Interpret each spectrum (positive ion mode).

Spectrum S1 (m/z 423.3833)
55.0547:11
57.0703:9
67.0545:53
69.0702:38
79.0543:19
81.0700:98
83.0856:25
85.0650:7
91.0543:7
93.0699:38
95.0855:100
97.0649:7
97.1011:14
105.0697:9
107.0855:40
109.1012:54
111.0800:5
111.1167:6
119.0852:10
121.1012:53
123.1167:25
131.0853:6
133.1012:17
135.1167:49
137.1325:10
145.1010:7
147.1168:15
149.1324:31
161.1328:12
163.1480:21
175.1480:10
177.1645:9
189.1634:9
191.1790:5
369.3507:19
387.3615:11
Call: Ion formula C27H51O3+; adduct and structure open. It comes off at 314 s.
Annotated peaks: 55.0547 C4H7+; 57.0703 C4H9+; 67.0545 C5H7+; 69.0702 C5H9+; 79.0543 C6H7+; 81.0700 C6H9+; 83.0856 C6H11+; 85.0650 C5H9O+; 91.0543 C7H7+; 93.0699 C7H9+; 95.0855 C7H11+; 97.0649 C6H9O+; 97.1011 C7H13+; 105.0697 C8H9+; 107.0855 C8H11+; 109.1012 C8H13+; 111.0800 C7H11O+; 111.1167 C8H15+; 119.0852 C9H11+; 121.1012 C9H13+; 123.1167 C9H15+; 131.0853 C10H11+; 133.1012 C10H13+; 135.1167 C10H15+; 137.1325 C10H17+; 145.1010 C11H13+; 147.1168 C11H15+; 149.1324 C11H17+; 161.1328 C12H17+; 163.1480 C12H19+; 175.1480 C13H19+; 177.1645 C13H21+; 189.1634 C14H21+; 191.1790 C14H23+; 369.3507 C27H45+ (loss of 3 H2O); 387.3615 C27H47O+ (loss of 2 H2O)

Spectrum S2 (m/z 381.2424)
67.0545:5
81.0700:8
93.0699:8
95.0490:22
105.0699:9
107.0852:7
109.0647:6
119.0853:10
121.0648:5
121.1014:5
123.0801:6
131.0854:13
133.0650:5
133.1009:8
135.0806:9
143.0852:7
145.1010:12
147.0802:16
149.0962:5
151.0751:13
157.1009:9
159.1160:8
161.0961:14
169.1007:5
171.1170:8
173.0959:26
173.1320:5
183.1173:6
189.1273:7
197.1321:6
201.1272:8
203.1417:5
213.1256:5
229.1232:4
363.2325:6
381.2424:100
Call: Ion formula C25H33O3+; adduct and structure open. It comes off at 317 s.
Annotated peaks: 67.0545 C5H7+; 81.0700 C6H9+; 93.0699 C7H9+; 95.0490 C6H7O+; 105.0699 C8H9+; 107.0852 C8H11+; 109.0647 C7H9O+; 119.0853 C9H11+; 121.0648 C8H9O+; 121.1014 C9H13+; 123.0801 C8H11O+; 131.0854 C10H11+; 133.0650 C9H9O+; 133.1009 C10H13+; 135.0806 C9H11O+; 143.0852 C11H11+; 145.1010 C11H13+; 147.0802 C10H11O+; 149.0962 C10H13O+; 151.0751 C9H11O2+; 157.1009 C12H13+; 159.1160 C12H15+; 161.0961 C11H13O+; 169.1007 C13H13+; 171.1170 C13H15+; 173.0959 C12H13O+; 173.1320 C13H17+; 183.1173 C14H15+; 189.1273 C13H17O+; 197.1321 C15H17+; 201.1272 C14H17O+; 363.2325 C25H31O2+ (loss of H2O); 381.2424 C25H33O3+ (precursor)

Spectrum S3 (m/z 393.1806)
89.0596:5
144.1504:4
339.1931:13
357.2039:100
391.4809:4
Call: Unassigned. It comes off at 320 s.

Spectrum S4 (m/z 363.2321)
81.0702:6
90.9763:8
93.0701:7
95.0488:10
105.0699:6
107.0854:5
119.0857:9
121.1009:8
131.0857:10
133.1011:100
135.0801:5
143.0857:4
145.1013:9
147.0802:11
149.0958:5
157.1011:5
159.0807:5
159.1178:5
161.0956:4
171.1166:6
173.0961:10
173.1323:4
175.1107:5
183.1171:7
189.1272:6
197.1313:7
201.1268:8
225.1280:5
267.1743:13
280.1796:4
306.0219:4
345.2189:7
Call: Ion formula probably C25H31O2+. It comes off at 322 s.
Annotated peaks: 81.0702 C6H9+; 93.0701 C7H9+; 95.0488 C6H7O+; 105.0699 C8H9+; 107.0854 C8H11+; 119.0857 C9H11+; 121.1009 C9H13+; 131.0857 C10H11+; 133.1011 C10H13+; 135.0801 C9H11O+; 143.0857 C11H11+; 145.1013 C11H13+; 147.0802 C10H11O+; 149.0958 C10H13O+; 157.1011 C12H13+; 159.0807 C11H11O+; 161.0956 C11H13O+; 171.1166 C13H15+; 173.0961 C12H13O+; 173.1323 C13H17+; 175.1107 C12H15O+; 183.1171 C14H15+; 189.1272 C13H17O+; 201.1268 C14H17O+; 225.1280 C16H17O+; 267.1743 C19H23O+ (loss of C6H8O)

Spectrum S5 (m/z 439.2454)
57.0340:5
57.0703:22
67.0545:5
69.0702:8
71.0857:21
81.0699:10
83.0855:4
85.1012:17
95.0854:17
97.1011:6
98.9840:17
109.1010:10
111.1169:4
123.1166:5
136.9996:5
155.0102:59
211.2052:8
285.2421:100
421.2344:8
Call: Ion formula C20H40O8P+; adduct and structure open. Class: Glycerophospholipids. It comes off at 342 s.
Annotated peaks: 57.0340 C3H5O+; 57.0703 C4H9+; 67.0545 C5H7+; 69.0702 C5H9+; 71.0857 C5H11+; 81.0699 C6H9+; 83.0855 C6H11+; 85.1012 C6H13+; 95.0854 C7H11+; 97.1011 C7H13+; 98.9840 H4O4P+; 109.1010 C8H13+; 111.1169 C8H15+; 123.1166 C9H15+; 136.9996 C3H6O4P+; 155.0102 C3H8O5P+; 211.2052 C14H27O+; 285.2421 C17H33O3+; 421.2344 C20H38O7P+ (loss of H2O)

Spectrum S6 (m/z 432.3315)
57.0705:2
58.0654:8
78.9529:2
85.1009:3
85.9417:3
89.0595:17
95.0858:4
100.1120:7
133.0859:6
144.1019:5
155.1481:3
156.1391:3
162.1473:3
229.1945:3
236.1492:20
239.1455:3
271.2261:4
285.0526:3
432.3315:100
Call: LDGTS 13:0, C23H45NO6, [M+H]+; lyso-DGTS or lyso-DGTA betaine lipid by its class-specific fragments. It comes off at 345 s.
Annotated peaks: 57.0705 C4H9+; 58.0654 C3H8N+; 85.1009 C6H13+; 95.0858 C7H11+; 100.1120 C6H14N+; 144.1019 C7H14NO2+; 156.1391 C9H18NO+; 229.1945 C17H25+; 236.1492 C10H22NO5+; 271.2261 C16H31O3+; 432.3315 C23H46NO6+ (precursor)

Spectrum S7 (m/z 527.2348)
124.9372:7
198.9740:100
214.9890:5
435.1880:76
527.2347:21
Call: No annotation. It comes off at 352 s.

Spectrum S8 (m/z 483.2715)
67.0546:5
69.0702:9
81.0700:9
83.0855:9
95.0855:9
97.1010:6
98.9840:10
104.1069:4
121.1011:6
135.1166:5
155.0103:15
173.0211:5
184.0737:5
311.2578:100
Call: C22H44O9P+; most likely C22H43O9P as [M+H]+. No structure assigned. It comes off at 353 s.
Annotated peaks: 67.0546 C5H7+; 69.0702 C5H9+; 81.0700 C6H9+; 83.0855 C6H11+; 95.0855 C7H11+; 97.1010 C7H13+; 98.9840 H4O4P+; 121.1011 C9H13+; 135.1166 C10H15+; 155.0103 C3H8O5P+; 173.0211 C3H10O6P+; 311.2578 C19H35O3+

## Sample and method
Source given for the study: environmental samples
Instrument: Q Exactive
Method: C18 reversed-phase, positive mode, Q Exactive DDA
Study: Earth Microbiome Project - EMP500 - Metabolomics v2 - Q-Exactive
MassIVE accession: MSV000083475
